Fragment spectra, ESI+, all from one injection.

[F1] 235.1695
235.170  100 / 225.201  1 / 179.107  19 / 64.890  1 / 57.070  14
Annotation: Ion C15H23O2+, likely [M+H]+ of C15H22O2; structure open. RT 11.0 min.
Candidates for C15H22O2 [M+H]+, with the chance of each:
3,5-Ditert-butyl-4-hydroxybenzaldehyde, CC(C)(C)c1cc(C=O)cc(C(C)(C)C)c1O, p=38%
1-(4-butoxyphenyl)pentan-1-one, CCCCOc1ccc(C(=O)CCCC)cc1, p=7%
3,5-Di-tert-butylsalicylaldehyde, CC(C)(C)c1cc(C=O)c(O)c(C(C)(C)C)c1, p=7%
not listed, p=48%
Peak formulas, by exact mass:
m/z 57.070 C4H9+ (C11H14O2 lost)
m/z 179.107 C11H15O2+ (C4H8 lost)
m/z 235.170 C15H23O2+ precursor

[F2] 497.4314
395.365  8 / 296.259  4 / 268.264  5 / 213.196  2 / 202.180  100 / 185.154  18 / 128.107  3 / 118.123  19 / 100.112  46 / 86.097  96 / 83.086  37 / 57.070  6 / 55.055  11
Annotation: The ion is C29H57N2O4+. Class: Carboxylic acids and derivatives. RT 12.1 min.
Peak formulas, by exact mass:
m/z 55.055 C4H7+
m/z 57.070 C4H9+
m/z 83.086 C6H11+
m/z 86.097 C5H12N+
m/z 100.112 C6H14N+
m/z 118.123 C6H16NO+
m/z 185.154 C11H21O2+
m/z 202.180 C11H24NO2+
m/z 268.264 C17H34NO+
m/z 296.259 C18H34NO2+
m/z 395.365 C24H47N2O2+ (C5H10O2 lost)

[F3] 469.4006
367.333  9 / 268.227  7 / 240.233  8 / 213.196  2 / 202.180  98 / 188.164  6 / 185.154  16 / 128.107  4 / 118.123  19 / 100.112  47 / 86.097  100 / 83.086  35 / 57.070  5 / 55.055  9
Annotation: Ion C27H53N2O4+, likely [M+H]+ of C27H52N2O4; structure open. Class: Carboxylic acids and derivatives. RT 11.8 min.
Peak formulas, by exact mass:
m/z 55.055 C4H7+
m/z 57.070 C4H9+
m/z 83.086 C6H11+
m/z 86.097 C5H12N+
m/z 100.112 C6H14N+
m/z 118.123 C6H16NO+
m/z 185.154 C11H21O2+
m/z 188.164 C10H22NO2+
m/z 202.180 C11H24NO2+
m/z 240.233 C15H30NO+
m/z 268.227 C16H30NO2+
m/z 367.333 C22H43N2O2+ (C5H10O2 lost)

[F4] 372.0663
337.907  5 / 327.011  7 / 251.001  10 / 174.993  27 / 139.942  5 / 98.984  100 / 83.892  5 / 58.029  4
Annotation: Not annotated. RT 9.8 min.

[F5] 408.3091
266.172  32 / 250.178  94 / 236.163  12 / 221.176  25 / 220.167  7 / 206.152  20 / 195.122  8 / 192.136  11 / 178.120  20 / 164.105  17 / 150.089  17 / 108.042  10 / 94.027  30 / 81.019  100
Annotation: Not annotated. RT 12.0 min.

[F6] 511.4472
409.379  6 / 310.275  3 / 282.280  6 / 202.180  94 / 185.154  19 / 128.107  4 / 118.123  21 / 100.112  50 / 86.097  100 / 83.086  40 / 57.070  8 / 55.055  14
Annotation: Ion C30H59N2O4+, likely [M+H]+ of C30H58N2O4; structure open. Class: Carboxylic acids and derivatives. RT 12.2 min.
Peak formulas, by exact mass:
m/z 55.055 C4H7+
m/z 57.070 C4H9+
m/z 83.086 C6H11+
m/z 86.097 C5H12N+
m/z 100.112 C6H14N+
m/z 118.123 C6H16NO+
m/z 128.107 C7H14NO+
m/z 185.154 C11H21O2+
m/z 202.180 C11H24NO2+
m/z 282.280 C18H36NO+
m/z 409.379 C25H49N2O2+ (C5H10O2 lost)

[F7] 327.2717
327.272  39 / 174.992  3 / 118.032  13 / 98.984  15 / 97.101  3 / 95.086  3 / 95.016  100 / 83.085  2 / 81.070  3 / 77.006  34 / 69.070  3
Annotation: Unassigned. RT 11.5 min.

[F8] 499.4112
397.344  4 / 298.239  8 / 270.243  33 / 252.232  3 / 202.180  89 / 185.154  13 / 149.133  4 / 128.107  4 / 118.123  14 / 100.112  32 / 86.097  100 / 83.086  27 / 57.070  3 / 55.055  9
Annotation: The ion is C28H55N2O5+. Class: Carboxylic acids and derivatives. RT 11.6 min.
Peak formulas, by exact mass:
m/z 55.055 C4H7+
m/z 83.086 C6H11+
m/z 86.097 C5H12N+
m/z 100.112 C6H14N+
m/z 118.123 C6H16NO+
m/z 185.154 C11H21O2+
m/z 202.180 C11H24NO2+
m/z 270.243 C16H32NO2+
m/z 298.239 C17H32NO3+
m/z 397.344 C23H45N2O3+ (C5H10O2 lost)

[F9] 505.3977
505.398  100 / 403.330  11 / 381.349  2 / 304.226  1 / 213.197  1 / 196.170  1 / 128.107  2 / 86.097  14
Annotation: Ion C28H54N2NaO4+, likely [M+Na]+ of C28H54N2O4; structure open. Class: Carboxylic acids and derivatives. Another ion of the same compound would help confirm this. RT 11.9 min.
Peak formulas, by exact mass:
m/z 86.097 C5H12N+
m/z 128.107 C7H14NO+
m/z 213.197 C12H25N2O+
m/z 403.330 C23H44N2NaO2+ (C5H10O2 lost)
m/z 505.398 C28H54N2NaO4+ precursor

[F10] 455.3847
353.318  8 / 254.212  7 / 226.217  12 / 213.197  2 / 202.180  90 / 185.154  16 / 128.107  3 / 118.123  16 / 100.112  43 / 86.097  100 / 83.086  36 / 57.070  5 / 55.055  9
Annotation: Ion C26H51N2O4+, likely [M+H]+ of C26H50N2O4; structure open. Class: Carboxylic acids and derivatives. RT 11.7 min.
Peak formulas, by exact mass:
m/z 55.055 C4H7+
m/z 57.070 C4H9+
m/z 83.086 C6H11+
m/z 86.097 C5H12N+
m/z 100.112 C6H14N+
m/z 118.123 C6H16NO+
m/z 185.154 C11H21O2+
m/z 202.180 C11H24NO2+
m/z 226.217 C14H28NO+
m/z 254.212 C15H28NO2+
m/z 353.318 C21H41N2O2+ (C5H10O2 lost)

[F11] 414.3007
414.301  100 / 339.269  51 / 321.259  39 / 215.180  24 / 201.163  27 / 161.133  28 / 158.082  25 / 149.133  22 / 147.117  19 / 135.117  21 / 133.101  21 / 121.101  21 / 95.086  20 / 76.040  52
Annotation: The ion is C26H40NO3+. Possibly formed in the source. RT 9.8 min.
Peak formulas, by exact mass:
m/z 76.040 C2H6NO2+
m/z 95.086 C7H11+
m/z 121.101 C9H13+
m/z 133.101 C10H13+
m/z 135.117 C10H15+
m/z 147.117 C11H15+
m/z 149.133 C11H17+
m/z 158.082 C7H12NO3+
m/z 161.133 C12H17+
m/z 201.163 C15H21+
m/z 215.180 C16H23+ (C10H17NO3 lost)
m/z 321.259 C24H33+ (C2H7NO3 lost)
m/z 339.269 C24H35O+ (C2H5NO2 lost)
m/z 414.301 C26H40NO3+ precursor

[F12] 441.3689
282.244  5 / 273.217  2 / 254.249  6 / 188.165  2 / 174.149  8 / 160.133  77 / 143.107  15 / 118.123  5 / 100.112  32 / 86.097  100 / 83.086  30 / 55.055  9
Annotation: Ion C25H49N2O4+, likely [M+H]+ of C25H48N2O4; structure open. Class: Carboxylic acids and derivatives. RT 11.6 min.
Peak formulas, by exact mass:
m/z 55.055 C4H7+
m/z 83.086 C6H11+
m/z 86.097 C5H12N+
m/z 100.112 C6H14N+
m/z 118.123 C6H16NO+
m/z 143.107 C8H15O2+
m/z 160.133 C8H18NO2+
m/z 174.149 C9H20NO2+
m/z 254.249 C16H32NO+ (C9H17NO3 lost)

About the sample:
Species: Paenibacillus peoriae
MS platform: Q Exactive
Run details: extract: methanol-water 4:1; treatment: inoculated with Paenibacillus; material: spent coffee grounds; method: C18 positive mode Q Exactive; time: 8 days
Project: Paenibacillus in spent coffee grounds
